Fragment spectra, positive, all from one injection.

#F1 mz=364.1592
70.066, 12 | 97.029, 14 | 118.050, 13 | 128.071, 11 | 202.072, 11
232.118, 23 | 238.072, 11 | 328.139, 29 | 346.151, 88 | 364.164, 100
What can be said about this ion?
C15H26NO9+ fits the precursor and fragments; [M+H]+ of C15H25NO9. Structure not assigned. Eluted at 147 s.
Peak formulas, by exact mass: 364.164: precursor; 346.151: C15H24NO8+; 328.139: C15H22NO7+; 232.118: C10H18NO5+; 202.072: C8H12NO5+; 128.071: C6H10NO2+; 118.050: C4H8NO3+; 97.029: C5H5O2+; 70.066: C4H8N+

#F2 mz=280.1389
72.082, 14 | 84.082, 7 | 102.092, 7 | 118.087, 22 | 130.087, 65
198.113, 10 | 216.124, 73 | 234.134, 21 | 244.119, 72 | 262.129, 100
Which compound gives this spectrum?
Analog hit: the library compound | CC(C)(C)C(N)C(=O)OCC(=O)C(O)C(O)C(O)CO | [M+H]+ | delta -14.0157 | -CH2. Ion C11H22NO7+, neutral C11H21NO7. Treat the relationship as a lead only. Eluted at 149 s.
Peak formulas, by exact mass: 262.129: C11H20NO6+; 244.119: C11H18NO5+; 234.134: C10H20NO5+; 216.124: C10H18NO4+; 198.113: C10H16NO3+; 130.087: C6H12NO2+; 118.087: C5H12NO2+; 102.092: C5H12NO+; 84.082: C5H10N+; 72.082: C4H10N+

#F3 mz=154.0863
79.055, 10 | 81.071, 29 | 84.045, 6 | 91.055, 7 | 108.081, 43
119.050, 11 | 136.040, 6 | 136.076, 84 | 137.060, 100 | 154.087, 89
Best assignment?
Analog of Terrein (CC=CC1=CC(=O)C(O)C1O); mass difference -0.9840, +HN -O. Ion C8H12NO2+, neutral C8H11NO2. The scaffold is a hypothesis. Eluted at 151 s.
Peak formulas, by exact mass: 154.087: precursor; 137.060: C8H9O2+; 136.076: C8H10NO+; 119.050: C8H7O+; 108.081: C7H10N+; 91.055: C7H7+; 81.071: C6H9+; 79.055: C6H7+

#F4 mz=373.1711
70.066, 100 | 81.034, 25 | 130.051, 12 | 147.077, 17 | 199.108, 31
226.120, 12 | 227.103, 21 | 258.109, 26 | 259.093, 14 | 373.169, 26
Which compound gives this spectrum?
C15H25N4O7+; most likely C15H24N4O7 as [M+H]+. No structure assigned. Confidence 0.98. Eluted at 151 s.
Peak formulas, by exact mass: 259.093: C10H15N2O6+; 258.109: C10H16N3O5+; 227.103: C10H15N2O4+; 226.120: C10H16N3O3+; 199.108: C9H15N2O3+; 147.077: C5H11N2O3+; 130.051: C5H8NO3+; 81.034: C5H5O+; 70.066: C4H8N+

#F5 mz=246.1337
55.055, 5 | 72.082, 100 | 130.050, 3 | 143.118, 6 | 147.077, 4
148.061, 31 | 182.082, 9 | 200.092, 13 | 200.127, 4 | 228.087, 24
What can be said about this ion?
C11H20NO5+; most likely C11H19NO5 as [M+H]+. No structure assigned. Confidence 0.95. Eluted at 152 s.
Peak formulas, by exact mass: 200.092: C9H14NO4+; 182.082: C9H12NO3+; 148.061: C5H10NO4+; 72.082: C4H10N+; 55.055: C4H7+

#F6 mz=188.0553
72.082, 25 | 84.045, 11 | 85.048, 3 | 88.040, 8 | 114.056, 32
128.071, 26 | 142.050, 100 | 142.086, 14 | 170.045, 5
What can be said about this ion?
The ion is C7H10NO5+. Likely class: Carboxylic acids and derivatives. Confidence 0.99. Eluted at 154 s.
Peak formulas, by exact mass: 170.045: C7H8NO4+; 142.050: C6H8NO3+; 114.056: C5H8NO2+; 88.040: C3H6NO2+; 84.045: C4H6NO+; 72.082: C4H10N+
Candidates for C7H9NO5 [M+H]+, with the chance of each: Macpca, O=C(O)CC(=O)NC1(C(=O)O)CC1 (21%); other (79%)

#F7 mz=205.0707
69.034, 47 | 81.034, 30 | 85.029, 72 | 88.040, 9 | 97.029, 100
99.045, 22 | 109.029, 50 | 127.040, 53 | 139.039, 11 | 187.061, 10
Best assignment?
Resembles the [M+H-H2O]+ spectrum of N-Acetyl-D-Mannosamine (CC(O)=NC(C=O)C(O)C(O)C(O)CO, m/z 204.0866); the precursor differs by +O -HN. That gives C8H13O6+. The formula is firmer than the structure. Eluted at 154 s.
Peak formulas, by exact mass: 139.039: C7H7O3+; 127.040: C6H7O3+; 109.029: C6H5O2+; 99.045: C5H7O2+; 97.029: C5H5O2+; 85.029: C4H5O2+; 81.034: C5H5O+; 69.034: C4H5O+

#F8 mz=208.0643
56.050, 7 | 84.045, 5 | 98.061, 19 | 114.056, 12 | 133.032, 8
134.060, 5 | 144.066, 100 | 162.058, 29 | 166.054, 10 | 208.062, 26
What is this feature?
The ion is C7H14NO4S+. Likely class: Carboxylic acids and derivatives. Confidence 1.00. Eluted at 154 s.
Peak formulas, by exact mass: 166.054: C5H12NO3S+; 162.058: C6H12NO2S+; 144.066: C6H10NO3+; 133.032: C5H9O2S+; 114.056: C5H8NO2+; 98.061: C5H8NO+; 84.045: C4H6NO+; 56.050: C3H6N+

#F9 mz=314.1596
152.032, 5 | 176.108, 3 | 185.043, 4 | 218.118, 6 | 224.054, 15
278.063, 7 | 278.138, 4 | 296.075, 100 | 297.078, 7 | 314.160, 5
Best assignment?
No annotation. Eluted at 154 s.

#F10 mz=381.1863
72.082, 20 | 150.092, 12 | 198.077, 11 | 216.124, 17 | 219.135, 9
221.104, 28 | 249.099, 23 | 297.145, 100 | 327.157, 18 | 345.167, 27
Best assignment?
C15H29N2O9+; most likely C15H28N2O9 as [M+H]+. No structure assigned. Confidence 0.92. Eluted at 155 s.
Peak formulas, by exact mass: 345.167: C15H25N2O7+; 327.157: C15H23N2O6+; 297.145: C14H21N2O5+; 249.099: C10H17O7+; 219.135: C9H19N2O4+; 216.124: C10H18NO4+; 198.077: C9H12NO4+; 150.092: C9H12NO+; 72.082: C4H10N+

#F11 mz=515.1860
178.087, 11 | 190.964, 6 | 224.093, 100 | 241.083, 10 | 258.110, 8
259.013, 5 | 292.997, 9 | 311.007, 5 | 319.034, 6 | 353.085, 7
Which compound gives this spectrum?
Unassigned. Eluted at 155 s.

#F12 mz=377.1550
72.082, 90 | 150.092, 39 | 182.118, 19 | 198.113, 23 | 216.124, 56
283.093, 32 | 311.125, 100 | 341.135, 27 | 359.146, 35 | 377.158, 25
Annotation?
C15H25N2O9+; most likely C15H24N2O9 as [M+H]+. No structure assigned. Confidence 0.71. Eluted at 157 s.
Peak formulas, by exact mass: 377.158: precursor; 359.146: C15H23N2O8+; 341.135: C15H21N2O7+; 311.125: C14H19N2O6+; 283.093: C12H15N2O6+; 216.124: C10H18NO4+; 198.113: C10H16NO3+; 182.118: C10H16NO2+; 150.092: C9H12NO+; 72.082: C4H10N+

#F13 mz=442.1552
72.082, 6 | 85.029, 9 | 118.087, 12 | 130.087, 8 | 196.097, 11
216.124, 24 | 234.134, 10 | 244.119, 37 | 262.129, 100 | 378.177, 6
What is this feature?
Precursor ion composition C16H28NO13+; no structure assigned. Eluted at 157 s.
Peak formulas, by exact mass: 262.129: C11H20NO6+; 244.119: C11H18NO5+; 234.134: C10H20NO5+; 216.124: C10H18NO4+; 196.097: C10H14NO3+; 85.029: C4H5O2+

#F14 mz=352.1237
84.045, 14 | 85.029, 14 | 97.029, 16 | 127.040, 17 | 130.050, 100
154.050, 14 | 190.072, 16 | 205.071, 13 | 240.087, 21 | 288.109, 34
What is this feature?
The ion is C13H22NO10+. Confidence 1.00. Eluted at 159 s.
Peak formulas, by exact mass: 288.109: C12H18NO7+; 240.087: C11H14NO5+; 205.071: C8H13O6+; 190.072: C7H12NO5+; 154.050: C7H8NO3+; 130.050: C5H8NO3+; 127.040: C6H7O3+; 97.029: C5H5O2+; 85.029: C4H5O2+; 84.045: C4H6NO+

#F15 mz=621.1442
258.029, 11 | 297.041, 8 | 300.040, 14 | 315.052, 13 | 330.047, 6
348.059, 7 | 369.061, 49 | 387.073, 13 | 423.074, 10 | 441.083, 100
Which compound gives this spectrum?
No annotation. Eluted at 159 s.

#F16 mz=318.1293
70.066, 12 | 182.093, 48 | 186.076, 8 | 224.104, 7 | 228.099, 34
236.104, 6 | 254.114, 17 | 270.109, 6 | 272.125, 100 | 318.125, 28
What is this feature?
The ion is C12H20N3O7+. Confidence 1.00. Eluted at 160 s.
Peak formulas, by exact mass: 272.125: C11H18N3O5+; 270.109: C11H16N3O5+; 254.114: C11H16N3O4+; 236.104: C11H14N3O3+; 228.099: C9H14N3O4+; 224.104: C10H14N3O3+; 186.076: C8H12NO4+; 182.093: C8H12N3O2+; 70.066: C4H8N+

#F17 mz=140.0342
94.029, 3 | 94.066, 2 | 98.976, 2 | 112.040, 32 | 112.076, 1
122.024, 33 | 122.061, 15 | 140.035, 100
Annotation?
C6H6NO3+; most likely C6H5NO3 as [M+H]+. No structure assigned. Confidence 0.97. Eluted at 161 s.
Peak formulas, by exact mass: 140.035: precursor; 122.024: C6H4NO2+; 112.040: C5H6NO2+; 94.029: C5H4NO+
Candidates for C6H5NO3 [M+H]+, with the chance of each: 2-oxo-1H-pyridine-3-carboxylic acid, O=C(O)c1ccc[nH]c1=O (23%); 5-hydroxy-6-oxo-1H-pyridine-2-carbaldehyde, O=Cc1ccc(O)c(=O)[nH]1 (4%); other (73%)

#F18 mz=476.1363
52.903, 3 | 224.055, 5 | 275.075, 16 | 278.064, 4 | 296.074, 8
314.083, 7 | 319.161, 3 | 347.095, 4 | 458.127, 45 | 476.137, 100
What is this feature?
C17H27NNaO13+; most likely C17H27NO13 as [M+Na]+. No structure assigned. Confidence 0.90. Eluted at 161 s.
Peak formulas, by exact mass: 476.137: precursor; 458.127: C17H25NNaO12+; 347.095: C12H20NaO10+; 278.064: C11H13NNaO6+; 275.075: C9H16NaO8+

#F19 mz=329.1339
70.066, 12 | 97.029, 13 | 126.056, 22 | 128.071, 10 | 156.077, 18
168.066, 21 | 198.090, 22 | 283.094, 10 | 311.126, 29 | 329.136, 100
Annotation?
The ion is C14H21N2O7+. Confidence 0.97. Eluted at 162 s.
Peak formulas, by exact mass: 329.136: precursor; 311.126: C14H19N2O6+; 283.094: C12H15N2O6+; 198.090: C10H14O4+•; 168.066: C8H10NO3+; 128.071: C6H10NO2+; 126.056: C6H8NO2+; 97.029: C5H5O2+; 70.066: C4H8N+

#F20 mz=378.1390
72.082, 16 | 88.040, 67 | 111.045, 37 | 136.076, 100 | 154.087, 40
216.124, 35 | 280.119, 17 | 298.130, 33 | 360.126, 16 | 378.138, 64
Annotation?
Unassigned. Eluted at 162 s.

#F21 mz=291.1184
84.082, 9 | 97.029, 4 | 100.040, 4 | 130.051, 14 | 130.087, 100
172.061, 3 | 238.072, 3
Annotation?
C11H19N2O7+; most likely C11H18N2O7 as [M+H]+. No structure assigned. Likely class: Carboxylic acids and derivatives. Confidence 0.99. Eluted at 163 s.
Peak formulas, by exact mass: 130.087: C6H12NO2+; 130.051: C5H8NO3+; 84.082: C5H10N+

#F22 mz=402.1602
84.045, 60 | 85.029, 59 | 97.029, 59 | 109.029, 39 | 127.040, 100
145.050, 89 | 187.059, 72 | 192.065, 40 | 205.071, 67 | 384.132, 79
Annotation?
The ion is C14H28NO12+. Confidence 0.93. Eluted at 163 s.
Peak formulas, by exact mass: 205.071: C8H13O6+; 145.050: C6H9O4+; 127.040: C6H7O3+; 109.029: C6H5O2+; 97.029: C5H5O2+; 85.029: C4H5O2+

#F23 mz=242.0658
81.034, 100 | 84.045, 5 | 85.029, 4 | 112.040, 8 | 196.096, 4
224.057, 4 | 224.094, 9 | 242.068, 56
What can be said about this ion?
The ion is C10H12NO6+. Confidence 0.97. Eluted at 163 s.
Peak formulas, by exact mass: 242.068: precursor; 112.040: C5H6NO2+; 84.045: C4H6NO+; 81.034: C5H5O+

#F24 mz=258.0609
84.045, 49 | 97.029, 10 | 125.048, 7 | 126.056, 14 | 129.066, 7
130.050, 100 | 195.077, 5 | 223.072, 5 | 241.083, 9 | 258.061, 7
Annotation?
Tentative composition C10H12NO7+. Confidence 0.53. Eluted at 163 s.
Peak formulas, by exact mass: 258.061: precursor; 130.050: C5H8NO3+; 126.056: C6H8NO2+; 97.029: C5H5O2+; 84.045: C4H6NO+

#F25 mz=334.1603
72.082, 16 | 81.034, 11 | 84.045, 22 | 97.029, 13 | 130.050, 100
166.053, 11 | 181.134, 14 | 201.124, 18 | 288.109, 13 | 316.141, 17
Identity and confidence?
C13H24N3O7+; most likely C13H23N3O7 as [M+H]+. No structure assigned. Confidence 0.98. Eluted at 164 s.
Peak formulas, by exact mass: 288.109: C12H18NO7+; 201.124: C9H17N2O3+; 181.134: C10H17N2O+; 166.053: C11H6N2+•; 130.050: C5H8NO3+; 97.029: C5H5O2+; 84.045: C4H6NO+; 81.034: C5H5O+; 72.082: C4H10N+

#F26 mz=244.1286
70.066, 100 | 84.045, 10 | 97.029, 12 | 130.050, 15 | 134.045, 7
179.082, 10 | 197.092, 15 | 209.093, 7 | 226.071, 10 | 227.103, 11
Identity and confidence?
Tentative composition C10H18N3O4+. Confidence 0.84. Eluted at 164 s.
Peak formulas, by exact mass: 227.103: C10H15N2O4+; 209.093: C10H13N2O3+; 197.092: C9H13N2O3+; 179.082: C9H11N2O2+; 134.045: C4H8NO4+; 130.050: C5H8NO3+; 97.029: C5H5O2+; 84.045: C4H6NO+; 70.066: C4H8N+

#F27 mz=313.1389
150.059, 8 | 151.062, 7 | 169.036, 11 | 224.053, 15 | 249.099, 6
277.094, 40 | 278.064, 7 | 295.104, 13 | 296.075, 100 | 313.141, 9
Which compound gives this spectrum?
Not annotated. Eluted at 165 s.

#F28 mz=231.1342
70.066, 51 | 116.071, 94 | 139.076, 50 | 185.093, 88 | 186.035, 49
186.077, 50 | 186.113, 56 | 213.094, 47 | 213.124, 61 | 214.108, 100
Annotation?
The ion is C10H19N2O4+. Confidence 1.00. Eluted at 167 s.
Peak formulas, by exact mass: 214.108: C10H16NO4+; 213.124: C10H17N2O3+; 186.113: C9H16NO3+; 186.077: C8H12NO4+; 185.093: C8H13N2O3+; 139.076: C8H11O2+; 116.071: C5H10NO2+; 70.066: C4H8N+

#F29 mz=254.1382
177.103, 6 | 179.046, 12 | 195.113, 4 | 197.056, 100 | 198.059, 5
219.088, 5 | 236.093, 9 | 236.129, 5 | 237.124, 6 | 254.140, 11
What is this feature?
No confident match or formula. Eluted at 168 s.

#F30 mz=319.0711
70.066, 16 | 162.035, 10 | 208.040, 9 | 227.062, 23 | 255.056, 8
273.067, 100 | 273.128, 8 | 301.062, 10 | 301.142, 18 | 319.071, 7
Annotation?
Formula C18H10N2O4 ([M+H]+), rings plus double bonds: 15. No structure assigned. Eluted at 169 s.
Peak formulas, by exact mass: 319.071: precursor; 273.067: C17H9N2O2+

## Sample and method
Source given for the study: cereal vinegar sediment (food)
Acquired on: Q Exactive HF-X
Run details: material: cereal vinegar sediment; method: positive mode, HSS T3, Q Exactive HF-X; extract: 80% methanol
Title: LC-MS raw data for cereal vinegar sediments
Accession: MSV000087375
